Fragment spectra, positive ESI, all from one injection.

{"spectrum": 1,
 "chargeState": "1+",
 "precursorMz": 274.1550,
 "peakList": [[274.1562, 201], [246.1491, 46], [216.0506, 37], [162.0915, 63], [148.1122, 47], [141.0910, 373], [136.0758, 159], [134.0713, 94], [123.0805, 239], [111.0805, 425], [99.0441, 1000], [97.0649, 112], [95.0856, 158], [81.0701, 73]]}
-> C15H20N3O2+; most likely C15H19N3O2 as [M+H]+. No structure assigned. Estimated probability 0.85. RT 446 s.
Peak formulas, by exact mass: 274.1562 = C15H20N3O2+ (precursor); 162.0915 = C10H12NO+; 148.1122 = C10H14N+; 141.0910 = C8H13O2+; 136.0758 = C8H10NO+; 134.0713 = C7H8N3+; 123.0805 = C8H11O+; 111.0805 = C7H11O+; 99.0441 = C5H7O2+; 97.0649 = C6H9O+; 95.0856 = C7H11+; 81.0701 = C6H9+

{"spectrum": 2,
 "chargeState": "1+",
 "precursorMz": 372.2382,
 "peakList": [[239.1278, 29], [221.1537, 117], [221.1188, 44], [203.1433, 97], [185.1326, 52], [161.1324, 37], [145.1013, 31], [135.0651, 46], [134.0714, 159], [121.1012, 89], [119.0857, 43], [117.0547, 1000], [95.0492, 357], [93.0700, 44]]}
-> C19H34NO6+; most likely C19H30O6 as [M+NH4]+. No structure assigned. Estimated probability 0.99. RT 548 s.
Peak formulas, by exact mass: 221.1537 = C14H21O2+; 203.1433 = C14H19O+; 185.1326 = C14H17+; 135.0651 = C5H11O4+; 121.1012 = C9H13+; 119.0857 = C9H11+; 117.0547 = C5H9O3+; 95.0492 = C6H7O+; 93.0700 = C7H9+

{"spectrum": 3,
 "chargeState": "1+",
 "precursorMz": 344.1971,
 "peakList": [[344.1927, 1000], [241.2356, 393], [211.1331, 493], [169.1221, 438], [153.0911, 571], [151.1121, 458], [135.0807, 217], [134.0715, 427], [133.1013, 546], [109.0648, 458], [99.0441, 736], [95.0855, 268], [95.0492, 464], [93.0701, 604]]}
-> Unassigned. RT 536 s.

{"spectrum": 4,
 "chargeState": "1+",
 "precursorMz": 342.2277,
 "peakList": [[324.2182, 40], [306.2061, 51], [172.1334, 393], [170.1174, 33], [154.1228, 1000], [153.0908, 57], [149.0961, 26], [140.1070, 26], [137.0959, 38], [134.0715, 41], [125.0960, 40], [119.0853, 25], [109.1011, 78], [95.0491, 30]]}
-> C18H32NO5+; most likely C18H31NO5 as [M+H]+. No structure assigned. Estimated probability 0.96. RT 521 s.
Peak formulas, by exact mass: 306.2061 = C18H28NO3+ loss of 2 H2O; 172.1334 = C9H18NO2+; 154.1228 = C9H16NO+; 153.0908 = C9H13O2+; 109.1011 = C8H13+
Chance of each structure for C18H31NO5 [M+H]+: O=C(O)CCCCCCCC(=O)NCC1(CC(=O)O)CCCCC1 (in silico), p=0.12; not listed, p=0.88

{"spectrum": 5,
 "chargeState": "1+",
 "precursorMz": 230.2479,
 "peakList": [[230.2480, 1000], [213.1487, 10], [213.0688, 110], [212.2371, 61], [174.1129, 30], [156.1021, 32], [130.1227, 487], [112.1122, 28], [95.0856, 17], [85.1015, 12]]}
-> C14H32NO+; most likely C14H31NO as [M+H]+. No structure assigned. Estimated probability 0.72. RT 512 s.
Peak formulas, by exact mass: 230.2480 = C14H32NO+ (precursor); 212.2371 = C14H30N+ loss of H2O; 130.1227 = C7H16NO+; 112.1122 = C7H14N+

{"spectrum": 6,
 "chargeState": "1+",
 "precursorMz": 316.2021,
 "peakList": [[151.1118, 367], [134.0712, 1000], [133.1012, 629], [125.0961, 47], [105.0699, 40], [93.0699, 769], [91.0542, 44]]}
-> C18H26N3O2+; most likely C18H25N3O2 as [M+H]+. No structure assigned. Estimated probability 0.72. RT 591 s.
Peak formulas, by exact mass: 151.1118 = C10H15O+; 134.0712 = C7H8N3+; 133.1012 = C10H13+; 125.0961 = C8H13O+; 93.0699 = C7H9+; 91.0542 = C7H7+

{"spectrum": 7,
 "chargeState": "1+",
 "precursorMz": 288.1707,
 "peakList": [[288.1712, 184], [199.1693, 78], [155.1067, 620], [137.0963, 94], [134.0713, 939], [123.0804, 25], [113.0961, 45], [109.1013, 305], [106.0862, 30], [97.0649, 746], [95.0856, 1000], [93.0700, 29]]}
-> C16H22N3O2+; most likely C16H21N3O2 as [M+H]+. No structure assigned. Estimated probability 0.89. RT 522 s.
Peak formulas, by exact mass: 288.1712 = C16H22N3O2+ (precursor); 155.1067 = C9H15O2+; 137.0963 = C9H13O+; 134.0713 = C7H8N3+; 113.0961 = C7H13O+; 109.1013 = C8H13+; 97.0649 = C6H9O+; 95.0856 = C7H11+

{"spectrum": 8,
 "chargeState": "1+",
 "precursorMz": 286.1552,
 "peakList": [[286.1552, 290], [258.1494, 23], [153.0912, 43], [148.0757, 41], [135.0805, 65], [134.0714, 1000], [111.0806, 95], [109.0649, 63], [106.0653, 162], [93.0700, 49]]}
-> C16H20N3O2+; most likely C16H19N3O2 as [M+H]+. No structure assigned. Estimated probability 0.73. RT 400 s.
Peak formulas, by exact mass: 286.1552 = C16H20N3O2+ (precursor); 153.0912 = C9H13O2+; 148.0757 = C9H10NO+; 135.0805 = C9H11O+; 134.0714 = C7H8N3+; 111.0806 = C7H11O+; 109.0649 = C7H9O+; 106.0653 = C7H8N+; 93.0700 = C7H9+

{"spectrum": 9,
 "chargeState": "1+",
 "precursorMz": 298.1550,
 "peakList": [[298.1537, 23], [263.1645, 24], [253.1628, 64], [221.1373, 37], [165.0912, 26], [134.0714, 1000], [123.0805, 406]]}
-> C17H20N3O2+; most likely C17H19N3O2 as [M+H]+. No structure assigned. Estimated probability 0.91. RT 441 s.
Peak formulas, by exact mass: 298.1537 = C17H20N3O2+ (precursor); 134.0714 = C7H8N3+; 123.0805 = C8H11O+

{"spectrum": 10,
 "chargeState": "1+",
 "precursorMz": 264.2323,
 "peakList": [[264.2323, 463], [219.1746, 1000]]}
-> The ion is C17H30NO+. Estimated probability 0.97. RT 468 s.
Peak formulas, by exact mass: 264.2323 = C17H30NO+ (precursor); 219.1746 = C15H23O+ loss of C2H7N

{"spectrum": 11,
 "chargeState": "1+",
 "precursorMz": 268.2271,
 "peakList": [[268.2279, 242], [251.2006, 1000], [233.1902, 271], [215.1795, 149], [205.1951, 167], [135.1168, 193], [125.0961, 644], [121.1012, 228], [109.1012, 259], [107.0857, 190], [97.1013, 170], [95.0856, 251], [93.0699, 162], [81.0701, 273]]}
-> The ion is C16H30NO2+. Estimated probability 0.99. RT 584 s.
Peak formulas, by exact mass: 268.2279 = C16H30NO2+ (precursor); 251.2006 = C16H27O2+ loss of NH3; 233.1902 = C16H25O+ loss of H2O + NH3; 215.1795 = C16H23+ loss of 2 H2O + NH3; 205.1951 = C15H25+ loss of CH5NO2; 135.1168 = C10H15+; 125.0961 = C8H13O+; 121.1012 = C9H13+; 109.1012 = C8H13+; 107.0857 = C8H11+; 97.1013 = C7H13+; 95.0856 = C7H11+; 93.0699 = C7H9+; 81.0701 = C6H9+

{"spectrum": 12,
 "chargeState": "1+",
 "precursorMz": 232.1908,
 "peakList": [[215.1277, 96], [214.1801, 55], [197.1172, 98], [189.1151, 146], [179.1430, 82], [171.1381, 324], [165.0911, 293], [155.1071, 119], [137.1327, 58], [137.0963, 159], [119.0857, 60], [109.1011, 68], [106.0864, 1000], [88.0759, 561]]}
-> The ion is C12H26NO3+. Likely class: Fatty Acyls. Estimated probability 1.00. RT 395 s.
Peak formulas, by exact mass: 214.1801 = C12H24NO2+ loss of H2O; 179.1430 = C12H19O+ loss of 2 H2O + NH3; 171.1381 = C10H19O2+ loss of C2H7NO; 155.1071 = C9H15O2+ loss of C3H11NO; 137.1327 = C10H17+ loss of C2H9NO3; 137.0963 = C9H13O+ loss of C3H13NO2; 119.0857 = C9H11+; 109.1011 = C8H13+; 106.0864 = C4H12NO2+; 88.0759 = C4H10NO+

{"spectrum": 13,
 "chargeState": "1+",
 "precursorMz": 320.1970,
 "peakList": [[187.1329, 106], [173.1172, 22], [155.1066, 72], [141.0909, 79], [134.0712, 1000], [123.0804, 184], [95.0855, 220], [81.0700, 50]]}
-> Ion formula probably C17H26N3O3+. Estimated probability 0.59. RT 603 s.
Peak formulas, by exact mass: 187.1329 = C10H19O3+; 155.1066 = C9H15O2+; 141.0909 = C8H13O2+; 134.0712 = C7H8N3+; 123.0804 = C8H11O+; 95.0855 = C7H11+; 81.0700 = C6H9+

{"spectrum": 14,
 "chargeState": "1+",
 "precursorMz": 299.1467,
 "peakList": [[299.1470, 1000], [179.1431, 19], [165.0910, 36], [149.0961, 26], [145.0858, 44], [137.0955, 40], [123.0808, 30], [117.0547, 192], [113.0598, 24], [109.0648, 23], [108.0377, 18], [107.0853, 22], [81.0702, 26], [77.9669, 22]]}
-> C13H24NaO6+; most likely C13H24O6 as [M+Na]+. No structure assigned. Another ion of the same compound would help confirm this. Estimated probability 0.93. RT 393 s.
Peak formulas, by exact mass: 299.1470 = C13H24NaO6+ (precursor); 179.1431 = C12H19O+; 165.0910 = C10H13O2+; 149.0961 = C10H13O+; 145.0858 = C7H13O3+; 137.0955 = C9H13O+; 123.0808 = C8H11O+; 117.0547 = C5H9O3+; 113.0598 = C6H9O2+; 109.0648 = C7H9O+; 107.0853 = C8H11+; 81.0702 = C6H9+

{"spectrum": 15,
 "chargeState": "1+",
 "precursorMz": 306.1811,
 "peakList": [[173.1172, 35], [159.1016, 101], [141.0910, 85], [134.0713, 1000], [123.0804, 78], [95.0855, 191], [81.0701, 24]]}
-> C16H24N3O3+; most likely C16H23N3O3 as [M+H]+. No structure assigned. Estimated probability 0.73. RT 529 s.
Peak formulas, by exact mass: 159.1016 = C8H15O3+; 141.0910 = C8H13O2+; 134.0713 = C7H8N3+; 123.0804 = C8H11O+; 95.0855 = C7H11+

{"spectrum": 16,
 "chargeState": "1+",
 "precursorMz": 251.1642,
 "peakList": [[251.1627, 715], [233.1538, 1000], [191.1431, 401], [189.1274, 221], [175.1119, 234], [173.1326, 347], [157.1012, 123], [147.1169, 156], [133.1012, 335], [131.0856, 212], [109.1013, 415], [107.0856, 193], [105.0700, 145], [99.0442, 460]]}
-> No annotation. RT 434 s.

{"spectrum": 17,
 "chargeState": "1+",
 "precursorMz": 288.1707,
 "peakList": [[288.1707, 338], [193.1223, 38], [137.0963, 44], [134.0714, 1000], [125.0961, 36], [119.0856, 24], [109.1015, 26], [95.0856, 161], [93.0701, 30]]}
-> C16H22N3O2+; most likely C16H21N3O2 as [M+H]+. No structure assigned. Estimated probability 0.92. RT 419 s.
Peak formulas, by exact mass: 288.1707 = C16H22N3O2+ (precursor); 137.0963 = C9H13O+; 134.0714 = C7H8N3+; 95.0856 = C7H11+

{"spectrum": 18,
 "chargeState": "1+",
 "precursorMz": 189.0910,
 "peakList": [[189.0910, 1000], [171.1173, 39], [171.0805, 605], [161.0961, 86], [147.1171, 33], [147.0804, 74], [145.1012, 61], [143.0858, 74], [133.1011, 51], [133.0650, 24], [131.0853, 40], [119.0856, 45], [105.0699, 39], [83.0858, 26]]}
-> The ion is C12H13O2+. Estimated probability 1.00. RT 394 s.
Peak formulas, by exact mass: 189.0910 = C12H13O2+ (precursor); 171.0805 = C12H11O+ loss of H2O; 161.0961 = C11H13O+ loss of CO; 147.0804 = C10H11O+ loss of C2H2O; 145.1012 = C11H13+ loss of CO2; 143.0858 = C11H11+ loss of CH2O2; 133.1011 = C10H13+ loss of C2O2; 131.0853 = C10H11+ loss of C2H2O2; 119.0856 = C9H11+ loss of C3H2O2; 105.0699 = C8H9+ loss of C4H4O2

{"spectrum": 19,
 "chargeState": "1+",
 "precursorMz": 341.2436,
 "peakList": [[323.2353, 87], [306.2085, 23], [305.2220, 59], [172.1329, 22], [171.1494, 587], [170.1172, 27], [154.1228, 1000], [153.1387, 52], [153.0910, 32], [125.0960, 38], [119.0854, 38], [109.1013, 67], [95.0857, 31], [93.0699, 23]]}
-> C18H33N2O4+; most likely C18H32N2O4 as [M+H]+. No structure assigned. Estimated probability 0.87. RT 468 s.
Peak formulas, by exact mass: 305.2220 = C18H29N2O2+ loss of 2 H2O; 171.1494 = C9H19N2O+; 154.1228 = C9H16NO+; 153.1387 = C9H17N2+; 109.1013 = C8H13+

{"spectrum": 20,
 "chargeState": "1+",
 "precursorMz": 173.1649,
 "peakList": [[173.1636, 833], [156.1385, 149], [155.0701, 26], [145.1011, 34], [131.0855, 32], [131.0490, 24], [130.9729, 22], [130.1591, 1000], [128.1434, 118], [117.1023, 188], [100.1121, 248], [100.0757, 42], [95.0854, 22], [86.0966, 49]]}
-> C9H21N2O+; most likely C9H20N2O as [M+H]+. No structure assigned. Estimated probability 0.96. RT 440 s.
Peak formulas, by exact mass: 173.1636 = C9H21N2O+ (precursor); 156.1385 = C9H18NO+ loss of NH3; 130.1591 = C8H20N+ loss of HNCO; 128.1434 = C8H18N+ loss of CH3NO; 117.1023 = C5H13N2O+ loss of C4H8; 100.1121 = C6H14N+ loss of C3H7NO; 100.0757 = C5H10NO+ loss of C4H11N; 86.0966 = C5H12N+ loss of C4H9NO
Chance of each structure for C9H20N2O [M+H]+: 1,1-dibutylurea, CCCCN(CCCC)C(N)=O, p=0.46; not listed, p=0.54

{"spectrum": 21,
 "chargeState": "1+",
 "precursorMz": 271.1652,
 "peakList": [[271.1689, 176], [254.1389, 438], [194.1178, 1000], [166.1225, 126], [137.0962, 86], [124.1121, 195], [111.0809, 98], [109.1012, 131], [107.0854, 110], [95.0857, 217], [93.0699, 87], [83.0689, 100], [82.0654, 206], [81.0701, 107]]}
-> C13H23N2O4+; most likely C13H19NO4 as [M+NH4]+. No structure assigned. Estimated probability 0.85. RT 445 s.
Peak formulas, by exact mass: 254.1389 = C13H20NO4+ loss of NH3; 194.1178 = C11H16NO2+ loss of C2H7NO2; 166.1225 = C10H16NO+; 137.0962 = C9H13O+; 124.1121 = C8H14N+; 111.0809 = C7H11O+; 109.1012 = C8H13+; 107.0854 = C8H11+; 95.0857 = C7H11+; 93.0699 = C7H9+; 82.0654 = C5H8N+; 81.0701 = C6H9+

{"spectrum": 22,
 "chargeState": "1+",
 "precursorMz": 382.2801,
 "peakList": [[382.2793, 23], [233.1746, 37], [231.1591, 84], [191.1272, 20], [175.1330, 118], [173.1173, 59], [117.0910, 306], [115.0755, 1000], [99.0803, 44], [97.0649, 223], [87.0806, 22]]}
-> C18H40NO7+; most likely C18H36O7 as [M+NH4]+. No structure assigned. Likely class: Organooxygen compounds. Estimated probability 0.99. RT 392 s.
Peak formulas, by exact mass: 382.2793 = C18H40NO7+ (precursor); 175.1330 = C9H19O3+; 173.1173 = C9H17O3+; 117.0910 = C6H13O2+; 115.0755 = C6H11O2+; 99.0803 = C6H11O+; 97.0649 = C6H9O+
Chance of each structure for C18H36O7 [M+NH4]+: CC(O)COC(C)COC(C)COC(C)COC(C)COCC1CO1 (in silico), p=0.07; CC(O)COC(C)COCC(C)OCC(C)OCC1COC(C)(C)O1, p=0.04; CC(=O)COCC(C)OCC(C)OCC(C)OCC(C)OCC(C)O (in silico), p=0.03; not listed, p=0.86

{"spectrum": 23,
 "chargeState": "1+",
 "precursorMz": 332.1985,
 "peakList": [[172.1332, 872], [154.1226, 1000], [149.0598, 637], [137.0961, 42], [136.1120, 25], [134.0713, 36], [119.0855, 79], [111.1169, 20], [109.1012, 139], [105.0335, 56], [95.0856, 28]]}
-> The ion is C18H31KNO2+. Another ion of the same compound would help confirm this. Estimated probability 0.92. RT 600 s.
Peak formulas, by exact mass: 172.1332 = C9H18NO2+; 154.1226 = C9H16NO+; 149.0598 = C9H9O2+; 137.0961 = C9H13O+; 119.0855 = C9H11+; 109.1012 = C8H13+; 105.0335 = C7H5O+

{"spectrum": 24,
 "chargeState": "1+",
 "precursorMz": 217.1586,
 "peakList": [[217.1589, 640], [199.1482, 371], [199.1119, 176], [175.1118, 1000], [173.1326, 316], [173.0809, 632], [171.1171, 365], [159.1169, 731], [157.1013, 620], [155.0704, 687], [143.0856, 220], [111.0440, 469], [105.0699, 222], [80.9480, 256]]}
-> The ion is C15H21O+. Estimated probability 0.99. RT 487 s.
Peak formulas, by exact mass: 217.1589 = C15H21O+ (precursor); 199.1482 = C15H19+ loss of H2O; 175.1118 = C12H15O+ loss of C3H6; 173.1326 = C13H17+ loss of C2H4O; 171.1171 = C13H15+ loss of C2H6O; 159.1169 = C12H15+ loss of C3H6O; 157.1013 = C12H13+ loss of C3H8O; 143.0856 = C11H11+ loss of C4H10O; 105.0699 = C8H9+

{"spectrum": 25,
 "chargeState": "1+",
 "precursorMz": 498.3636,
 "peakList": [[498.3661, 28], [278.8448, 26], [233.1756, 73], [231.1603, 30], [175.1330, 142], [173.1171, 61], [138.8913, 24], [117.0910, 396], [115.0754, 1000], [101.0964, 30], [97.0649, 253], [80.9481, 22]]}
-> C24H52NO9+; most likely C24H48O9 as [M+NH4]+. No structure assigned. Estimated probability 0.92. RT 492 s.
Peak formulas, by exact mass: 498.3661 = C24H52NO9+ (precursor); 233.1756 = C12H25O4+; 175.1330 = C9H19O3+; 173.1171 = C9H17O3+; 117.0910 = C6H13O2+; 115.0754 = C6H11O2+; 97.0649 = C6H9O+

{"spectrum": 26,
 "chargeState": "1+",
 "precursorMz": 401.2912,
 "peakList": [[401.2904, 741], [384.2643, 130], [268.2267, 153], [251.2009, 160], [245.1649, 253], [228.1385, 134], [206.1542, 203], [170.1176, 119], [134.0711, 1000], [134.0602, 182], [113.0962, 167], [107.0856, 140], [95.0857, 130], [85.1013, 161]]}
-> Ion formula probably C23H37N4O2+. Estimated probability 0.90. RT 599 s.
Peak formulas, by exact mass: 401.2904 = C23H37N4O2+ (precursor); 384.2643 = C23H34N3O2+ loss of NH3; 268.2267 = C16H30NO2+; 251.2009 = C16H27O2+; 245.1649 = C15H21N2O+; 228.1385 = C15H18NO+; 206.1542 = C13H20NO+; 170.1176 = C9H16NO2+; 134.0711 = C7H8N3+; 134.0602 = C8H8NO+; 113.0962 = C7H13O+; 107.0856 = C8H11+; 95.0857 = C7H11+; 85.1013 = C6H13+

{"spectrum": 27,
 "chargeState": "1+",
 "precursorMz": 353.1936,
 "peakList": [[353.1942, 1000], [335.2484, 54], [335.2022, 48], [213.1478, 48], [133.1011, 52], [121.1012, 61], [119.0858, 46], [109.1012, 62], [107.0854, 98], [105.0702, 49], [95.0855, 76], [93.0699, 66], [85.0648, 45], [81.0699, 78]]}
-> C17H30NaO6+; most likely C17H30O6 as [M+Na]+. No structure assigned. Likely class: Fatty Acyls. Another ion of the same compound would help confirm this. Estimated probability 0.92. RT 592 s.
Peak formulas, by exact mass: 353.1942 = C17H30NaO6+ (precursor); 213.1478 = C12H21O3+; 133.1011 = C10H13+; 121.1012 = C9H13+; 119.0858 = C9H11+; 109.1012 = C8H13+; 107.0854 = C8H11+; 105.0702 = C8H9+; 95.0855 = C7H11+; 93.0699 = C7H9+; 85.0648 = C5H9O+; 81.0699 = C6H9+

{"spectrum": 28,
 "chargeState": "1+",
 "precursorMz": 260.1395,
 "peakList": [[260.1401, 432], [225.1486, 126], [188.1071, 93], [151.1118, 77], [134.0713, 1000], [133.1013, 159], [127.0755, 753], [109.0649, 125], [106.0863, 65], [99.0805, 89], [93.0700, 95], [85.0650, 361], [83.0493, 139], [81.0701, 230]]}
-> C14H18N3O2+; most likely C14H17N3O2 as [M+H]+. No structure assigned. Estimated probability 0.90. RT 369 s.
Peak formulas, by exact mass: 260.1401 = C14H18N3O2+ (precursor); 188.1071 = C12H14NO+ loss of C2H4N2O; 151.1118 = C10H15O+; 134.0713 = C7H8N3+; 133.1013 = C10H13+; 127.0755 = C7H11O2+; 109.0649 = C7H9O+; 106.0863 = C4H12NO2+; 99.0805 = C6H11O+; 93.0700 = C7H9+; 85.0650 = C5H9O+; 83.0493 = C5H7O+; 81.0701 = C6H9+

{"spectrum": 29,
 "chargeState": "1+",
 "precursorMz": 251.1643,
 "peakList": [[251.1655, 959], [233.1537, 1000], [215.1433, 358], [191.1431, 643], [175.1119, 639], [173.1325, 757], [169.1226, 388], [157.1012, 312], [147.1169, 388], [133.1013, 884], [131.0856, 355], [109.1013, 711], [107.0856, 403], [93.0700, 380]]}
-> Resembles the [M+H-H2O]+ spectrum of 5-hydroxyculmorin (CC1(C)C(O)CCC2(C)C3C(O)CC2(C)C(O)C31, m/z 237.1849); the precursor differs by +O -H2. 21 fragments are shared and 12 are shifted. That gives C15H23O3+. The formula is firmer than the structure. RT 524 s.
Peak formulas, by exact mass: 251.1655 = C15H23O3+ (precursor); 233.1537 = C15H21O2+ loss of H2O; 215.1433 = C15H19O+ loss of 2 H2O; 191.1431 = C13H19O+ loss of C2H4O2; 175.1119 = C12H15O+ loss of C3H8O2; 173.1325 = C13H17+ loss of C2H6O3; 147.1169 = C11H15+; 133.1013 = C10H13+; 131.0856 = C10H11+; 109.1013 = C8H13+; 107.0856 = C8H11+; 93.0700 = C7H9+

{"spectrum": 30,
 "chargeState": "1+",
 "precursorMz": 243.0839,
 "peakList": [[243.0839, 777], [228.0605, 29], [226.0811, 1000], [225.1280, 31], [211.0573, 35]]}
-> C15H15OS+; most likely C15H14OS as [M+H]+. No structure assigned. Estimated probability 0.90. RT 539 s.
Peak formulas, by exact mass: 243.0839 = C15H15OS+ (precursor); 226.0811 = C15H14S+•
Chance of each structure for C15H14OS [M+H]+: 9,9-dimethylthioxanthene 10-oxide, CC1(C)c2ccccc2S(=O)c2ccccc21, p=0.10; 2,7-dimethyl-9H-thioxanthene 10-oxide, Cc1ccc2c(c1)Cc1cc(C)ccc1S2=O, p=0.07; 2-ethyl-8-methyldibenzothiophene 5-oxide, CCc1ccc2c(c1)-c1cc(C)ccc1S2=O, p=0.04; 1,2-dimethyl-9H-thioxanthene 10-oxide, Cc1ccc2c(c1C)Cc1ccccc1S2=O, p=0.04; not listed, p=0.75

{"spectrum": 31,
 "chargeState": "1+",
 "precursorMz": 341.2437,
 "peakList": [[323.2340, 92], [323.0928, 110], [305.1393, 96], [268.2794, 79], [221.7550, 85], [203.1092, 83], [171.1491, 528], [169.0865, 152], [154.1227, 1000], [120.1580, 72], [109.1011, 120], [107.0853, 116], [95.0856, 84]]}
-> C18H33N2O4+; most likely C18H32N2O4 as [M+H]+. No structure assigned. Estimated probability 0.83. RT 383 s.
Peak formulas, by exact mass: 323.2340 = C18H31N2O3+ loss of H2O; 171.1491 = C9H19N2O+; 169.0865 = C9H13O3+; 154.1227 = C9H16NO+; 109.1011 = C8H13+; 107.0853 = C8H11+; 95.0856 = C7H11+

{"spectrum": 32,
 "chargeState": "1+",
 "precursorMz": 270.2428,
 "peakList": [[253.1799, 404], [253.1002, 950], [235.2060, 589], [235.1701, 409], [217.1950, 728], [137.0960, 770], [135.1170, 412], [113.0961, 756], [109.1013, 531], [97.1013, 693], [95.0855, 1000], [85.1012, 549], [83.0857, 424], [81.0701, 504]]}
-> The ion is C16H32NO2+. Estimated probability 0.99. RT 599 s.
Peak formulas, by exact mass: 235.2060 = C16H27O+ loss of H2O + NH3; 217.1950 = C16H25+ loss of 2 H2O + NH3; 137.0960 = C9H13O+; 135.1170 = C10H15+; 113.0961 = C7H13O+; 109.1013 = C8H13+; 97.1013 = C7H13+; 95.0855 = C7H11+; 85.1012 = C6H13+; 83.0857 = C6H11+; 81.0701 = C6H9+

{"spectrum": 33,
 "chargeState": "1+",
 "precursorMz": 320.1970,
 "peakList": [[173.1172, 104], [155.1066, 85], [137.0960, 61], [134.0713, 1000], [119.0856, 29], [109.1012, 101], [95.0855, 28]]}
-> Ion formula probably C17H26N3O3+. Estimated probability 0.59. RT 566 s.
Peak formulas, by exact mass: 173.1172 = C9H17O3+; 155.1066 = C9H15O2+; 137.0960 = C9H13O+; 134.0713 = C7H8N3+; 109.1012 = C8H13+

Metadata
Source given for the study: environmental samples
Instrument: Q Exactive
Run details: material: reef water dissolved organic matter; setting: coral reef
Project: Moorea2021 Diel PearlJam Recharge
